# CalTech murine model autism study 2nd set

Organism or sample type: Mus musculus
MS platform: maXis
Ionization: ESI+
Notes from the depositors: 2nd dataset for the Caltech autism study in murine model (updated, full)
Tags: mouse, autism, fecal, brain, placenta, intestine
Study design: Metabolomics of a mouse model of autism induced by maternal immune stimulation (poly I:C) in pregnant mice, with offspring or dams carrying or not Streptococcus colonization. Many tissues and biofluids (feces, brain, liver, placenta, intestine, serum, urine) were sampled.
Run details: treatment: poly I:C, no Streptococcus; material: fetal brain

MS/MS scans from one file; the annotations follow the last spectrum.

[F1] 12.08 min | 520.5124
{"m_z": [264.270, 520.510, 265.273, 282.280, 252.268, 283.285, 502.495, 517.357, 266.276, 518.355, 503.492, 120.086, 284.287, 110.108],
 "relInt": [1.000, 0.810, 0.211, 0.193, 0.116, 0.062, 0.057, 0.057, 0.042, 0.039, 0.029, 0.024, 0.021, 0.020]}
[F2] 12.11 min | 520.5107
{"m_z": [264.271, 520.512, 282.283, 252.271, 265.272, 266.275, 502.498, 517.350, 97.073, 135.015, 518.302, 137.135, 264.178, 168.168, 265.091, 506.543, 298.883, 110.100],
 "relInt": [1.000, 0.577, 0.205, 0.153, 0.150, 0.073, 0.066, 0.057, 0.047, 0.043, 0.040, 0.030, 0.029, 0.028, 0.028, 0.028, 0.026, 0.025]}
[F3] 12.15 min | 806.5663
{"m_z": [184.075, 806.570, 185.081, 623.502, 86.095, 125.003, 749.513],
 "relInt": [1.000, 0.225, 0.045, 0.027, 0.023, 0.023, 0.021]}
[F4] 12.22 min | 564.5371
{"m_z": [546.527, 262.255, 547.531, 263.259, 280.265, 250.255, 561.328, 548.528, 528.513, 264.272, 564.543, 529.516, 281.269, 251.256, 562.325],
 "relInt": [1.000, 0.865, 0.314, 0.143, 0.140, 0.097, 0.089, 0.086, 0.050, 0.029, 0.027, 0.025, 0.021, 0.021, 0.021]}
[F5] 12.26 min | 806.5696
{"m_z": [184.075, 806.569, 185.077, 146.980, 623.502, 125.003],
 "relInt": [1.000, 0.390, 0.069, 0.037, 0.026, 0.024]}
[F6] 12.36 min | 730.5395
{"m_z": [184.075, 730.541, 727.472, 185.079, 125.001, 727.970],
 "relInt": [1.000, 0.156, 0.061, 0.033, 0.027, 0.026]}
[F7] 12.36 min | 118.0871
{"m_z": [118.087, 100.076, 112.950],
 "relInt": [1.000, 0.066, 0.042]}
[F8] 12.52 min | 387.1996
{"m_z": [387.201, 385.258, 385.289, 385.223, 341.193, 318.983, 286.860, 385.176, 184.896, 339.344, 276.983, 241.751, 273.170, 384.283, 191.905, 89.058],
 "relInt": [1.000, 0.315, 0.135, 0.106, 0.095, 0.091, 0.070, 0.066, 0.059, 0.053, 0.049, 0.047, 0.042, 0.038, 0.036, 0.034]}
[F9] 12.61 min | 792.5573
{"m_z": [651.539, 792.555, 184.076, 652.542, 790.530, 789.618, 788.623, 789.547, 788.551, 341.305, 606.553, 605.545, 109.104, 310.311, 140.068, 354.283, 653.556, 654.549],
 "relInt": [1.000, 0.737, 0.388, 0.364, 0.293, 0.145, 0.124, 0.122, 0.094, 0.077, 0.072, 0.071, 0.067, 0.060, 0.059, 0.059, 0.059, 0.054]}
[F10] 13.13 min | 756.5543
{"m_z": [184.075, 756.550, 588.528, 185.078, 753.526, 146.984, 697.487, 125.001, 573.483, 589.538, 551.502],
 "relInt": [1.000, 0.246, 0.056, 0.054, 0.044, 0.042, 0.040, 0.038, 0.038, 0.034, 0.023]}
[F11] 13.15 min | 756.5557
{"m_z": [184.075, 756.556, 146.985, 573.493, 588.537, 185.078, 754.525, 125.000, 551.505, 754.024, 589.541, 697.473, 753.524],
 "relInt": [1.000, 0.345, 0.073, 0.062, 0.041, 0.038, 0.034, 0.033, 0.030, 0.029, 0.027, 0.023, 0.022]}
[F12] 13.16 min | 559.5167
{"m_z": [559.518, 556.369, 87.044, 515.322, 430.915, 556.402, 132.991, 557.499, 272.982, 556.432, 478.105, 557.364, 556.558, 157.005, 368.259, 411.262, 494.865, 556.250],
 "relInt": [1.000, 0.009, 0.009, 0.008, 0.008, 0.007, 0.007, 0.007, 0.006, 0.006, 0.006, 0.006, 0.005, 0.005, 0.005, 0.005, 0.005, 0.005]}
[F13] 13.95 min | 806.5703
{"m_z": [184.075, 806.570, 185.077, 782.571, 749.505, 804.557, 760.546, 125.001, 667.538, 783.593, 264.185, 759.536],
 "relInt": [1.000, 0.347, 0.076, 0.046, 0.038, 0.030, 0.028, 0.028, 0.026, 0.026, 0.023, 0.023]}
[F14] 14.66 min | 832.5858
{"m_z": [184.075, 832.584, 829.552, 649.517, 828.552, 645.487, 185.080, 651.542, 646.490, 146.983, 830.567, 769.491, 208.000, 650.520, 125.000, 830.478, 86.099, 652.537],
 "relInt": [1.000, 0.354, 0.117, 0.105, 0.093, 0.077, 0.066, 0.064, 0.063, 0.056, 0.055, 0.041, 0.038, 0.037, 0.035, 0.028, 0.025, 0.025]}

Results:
F1 (520.5124): The ion is best explained as C34H66NO2+.
Assigned peaks: 252.268 C17H34N+ | 264.270 C18H34N+ | 282.280 C18H36NO+ | 520.510 C34H66NO2+ precursor
F2 (520.5107): Head-group and chain ions give ceramide: Cer 18:1;O2/16:0, C34H67NO3, [M+H-H2O]+.
Assigned peaks: 252.271 C17H34N+ | 264.271 C18H34N+ | 502.498 C34H64NO+ (loss of H2O) | 520.512 C34H66NO2+ precursor
F3 (806.5663): phosphatidylcholine; PC 38:6; C46H80NO8P; [M+H]+.
F4 (564.5371): Likely formula C36H69NO3 ([M+H]+, ion C36H70NO3+). Class: Sphingolipids.
Assigned peaks: 250.255 C17H32N+ | 262.255 C18H32N+ | 280.265 C18H34NO+ | 528.513 C36H66NO+ (loss of 2 H2O) | 546.527 C36H68NO2+ (loss of H2O) | 564.543 C36H70NO3+ precursor
F5 (806.5696): Likely formula C46H80NO8P ([M+H]+, ion C46H81NO8P+). Class: Glycerophospholipids. (p = 0.92).
Assigned peaks: 184.075 C5H15NO4P+ | 806.569 C46H81NO8P+ precursor
F6 (730.5395): PC 32:2, C40H76NO8P, [M+H]+; phosphatidylcholine by its class-specific fragments. Only the total of carbons and double bonds is known.
F7 (118.0871): The ion is C5H12NO2+. (p = 0.92).
Assigned peaks: 100.076 C5H10NO+ (loss of H2O) | 118.087 C5H12NO2+ precursor
F8 (387.1996): No confident match or formula.
F9 (792.5573): The ion is C45H79NO8P+. Class: Glycerophospholipids.
Assigned peaks: 184.076 C12H10NO+ | 310.311 C20H40NO+ | 341.305 C21H41O3+ | 354.283 C24H36NO+ | 651.539 C43H71O4+ (loss of C2H8NO4P) | 653.556 C43H73O4+ (loss of C2H6NO4P) | 792.555 C45H79NO8P+ precursor
F10 (756.5543): Likely formula C42H78NO8P ([M+H]+, ion C42H79NO8P+). Class: Glycerophospholipids. (p = 0.95).
Assigned peaks: 146.984 C4H4O4P+ | 756.550 C42H79NO8P+ precursor
F11 (756.5557): Likely formula C42H78NO8P ([M+H]+, ion C42H79NO8P+). Class: Glycerophospholipids. (p = 0.94).
Assigned peaks: 146.985 C4H4O4P+ | 184.075 C5H15NO4P+ | 588.537 C38H70NO3+ (loss of C4H9O5P) | 756.556 C42H79NO8P+ precursor
F12 (559.5167): Not annotated.
F13 (806.5703): [M+H]+ of PC 38:6, C46H80NO8P (rule-based lipid annotation).
F14 (832.5858): Likely formula C48H82NO8P ([M+H]+, ion C48H83NO8P+). Class: Glycerophospholipids. (p = 0.93).
Assigned peaks: 184.075 C5H15NO4P+ | 645.487 C36H70O7P+ (loss of C12H13NO) | 832.584 C48H83NO8P+ precursor
